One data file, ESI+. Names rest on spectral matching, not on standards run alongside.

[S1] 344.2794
90.055;172 123.117;131 [C9H15+] 141.127;123 [C9H17O+] 149.132;91 [C11H17+ loss of C8H21NO4] 249.221;193 [C17H29O+ loss of C2H9NO3] 277.216;999 [C18H29O2+ loss of CH9NO2] 280.199;80 295.227;194 [C18H31O3+ loss of CH7NO] 309.243;130 [C19H33O3+ loss of H2O + NH3] 313.237;144 [C18H33O4+ loss of CH5N]
Annotation?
The ion is C19H38NO4+. Retention time: 23.0 min.

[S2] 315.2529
55.055;372 [C4H7+] 83.086;710 [C6H11+] 95.086;638 [C7H11+] 97.101;950 [C7H13+] 115.112;435 [C7H15O+] 123.080;422 [C8H11O+ loss of C10H24O3] 125.096;377 [C8H13O+ loss of C10H22O3] 129.127;399 [C8H17O+ loss of C10H18O3] 187.133;404 [C10H19O3+ loss of C8H16O] 251.201;999 [C16H27O2+ loss of C2H8O2]
Identity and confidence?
C18H35O4+; most likely C18H34O4 as [M+H]+. No structure assigned. Retention time: 23.0 min.

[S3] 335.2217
97.065;106 [C6H9O+] 123.081;68 [C8H11O+] 133.101;51 [C10H13+] 137.096;43 [C9H13O+ loss of C11H18O3] 159.117;39 [C12H15+ loss of C8H16O4] 161.096;42 [C11H13O+ loss of C9H18O3] 193.123;64 [C12H17O2+ loss of C8H14O2] 218.086;118 303.196;140 [C19H27O3+ loss of CH4O] 335.221;999 [C20H31O4+ (precursor)]
What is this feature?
The ion is C20H31O4+. Retention time: 23.2 min.

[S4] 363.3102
57.070;192 [C4H9+] 71.086;163 [C5H11+] 85.101;194 [C6H13+] 89.060;999 107.070;136 [C4H11O3+] 133.086;493 177.112;114 195.123;392 [C8H19O5+ loss of C12H24] 216.908;93 363.308;253 [C20H43O5+ (precursor)]
What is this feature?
[M+H]+ of C20H42O5. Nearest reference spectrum 3,6,9,12-Tetraoxatetracosan-1-ol, CCCCCCCCCCCCOCCOCCOCCOCCO; the fit is partial, so an isomer is as likely. Chain, branch and double-bond positions are not determined. Retention time: 23.3 min.

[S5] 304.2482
69.070;196 [C5H9+] 111.117;662 [C8H15+ loss of C8H19NO4] 135.117;196 [C10H15+ loss of C6H19NO4] 177.164;428 [C13H21+ loss of C3H13NO4] 195.175;438 [C13H23O+ loss of C3H11NO3] 219.211;370 227.201;999 [C14H27O2+ loss of C2H7NO2] 237.221;389 269.248;409 273.206;312 [C15H29O4+ loss of CH5N]
Best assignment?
C16H34NO4+; most likely C16H30O4 as [M+NH4]+. No structure assigned. Retention time: 23.3 min.

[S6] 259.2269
69.070;335 [C5H9+ loss of C10H22O3] 95.086;249 [C7H11+ loss of C8H20O3] 97.101;251 [C7H13+ loss of C8H18O3] 109.101;234 [C8H13+ loss of C7H18O3] 121.101;315 [C9H13+ loss of C6H18O3] 135.117;504 [C10H15+ loss of C5H16O3] 149.133;343 191.180;999 [C14H23+ loss of CH8O3] 209.190;538 [C14H25O+ loss of CH6O2] 245.175;292
Which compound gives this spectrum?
C15H31O3+; most likely C15H30O3 as [M+H]+. No structure assigned. Retention time: 23.4 min.

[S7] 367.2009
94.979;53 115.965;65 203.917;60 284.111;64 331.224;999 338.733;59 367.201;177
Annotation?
Not annotated. Retention time: 23.5 min.

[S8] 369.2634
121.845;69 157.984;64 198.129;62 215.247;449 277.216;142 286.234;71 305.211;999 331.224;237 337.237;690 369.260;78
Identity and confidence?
Unknown. Retention time: 23.6 min.

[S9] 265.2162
67.054;421 [C5H7+ loss of C12H22O2] 81.070;696 [C6H9+ loss of C11H20O2] 95.086;832 [C7H11+ loss of C10H18O2] 109.101;999 [C8H13+ loss of C9H16O2] 121.101;283 [C9H13+ loss of C8H16O2] 123.117;452 [C9H15+ loss of C8H14O2] 135.117;459 [C10H15+ loss of C7H14O2] 215.180;360 [C16H23+ loss of CH6O2] 233.191;356 [C16H25O+ loss of CH4O] 265.216;912 [C17H29O2+ (precursor)]
Best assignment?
The ion is C17H29O2+. Class: Fatty Acyls. Retention time: 23.6 min.

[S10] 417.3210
81.070;151 [C6H9+] 83.086;154 [C6H11+] 95.086;262 [C7H11+] 109.101;150 [C8H13+] 121.101;241 [C9H13+] 135.117;277 [C10H15+] 149.133;152 [C11H17+] 247.242;419 265.253;929 [C18H33O+ loss of C5H12O5] 339.289;999 [C21H39O3+ loss of C2H6O3]
What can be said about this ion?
C23H45O6+; most likely C23H44O6 as [M+H]+. No structure assigned. Retention time: 23.6 min.

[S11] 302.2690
81.070;91 [C6H9+] 95.086;166 [C7H11+] 97.101;97 [C7H13+] 109.101;151 [C8H13+ loss of C9H23NO3] 135.117;88 [C10H15+ loss of C7H21NO3] 207.211;122 [C15H27+ loss of C2H9NO3] 217.195;94 [C16H25+ loss of CH11NO3] 235.206;116 [C16H27O+ loss of CH9NO2] 253.216;134 [C16H29O2+ loss of CH7NO] 271.227;999 [C16H31O3+ loss of CH5N]
Identity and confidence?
The ion is C17H36NO3+. Retention time: 23.6 min.

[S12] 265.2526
67.054;135 [C5H7+ loss of C13H26O] 69.070;144 [C5H9+ loss of C13H24O] 81.070;184 [C6H9+ loss of C12H24O] 95.086;270 [C7H11+ loss of C11H22O] 97.101;153 [C7H13+ loss of C11H20O] 109.101;214 [C8H13+ loss of C10H20O] 121.101;217 [C9H13+ loss of C9H20O] 135.117;184 [C10H15+ loss of C8H18O] 247.242;206 [C18H31+ loss of H2O] 265.253;999 [C18H33O+ (precursor)]
What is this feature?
The ion is C18H33O+. Class: Fatty Acyls. Retention time: 23.6 min.

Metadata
Source given for the study: environmental samples
Study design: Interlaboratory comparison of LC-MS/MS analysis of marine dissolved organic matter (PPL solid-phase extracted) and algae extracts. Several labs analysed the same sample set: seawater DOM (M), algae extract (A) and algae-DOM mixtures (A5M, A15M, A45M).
Extract: PPL solid-phase extraction
Method: laboratory 24
Material: algae extract 45% in marine DOM
Dataset: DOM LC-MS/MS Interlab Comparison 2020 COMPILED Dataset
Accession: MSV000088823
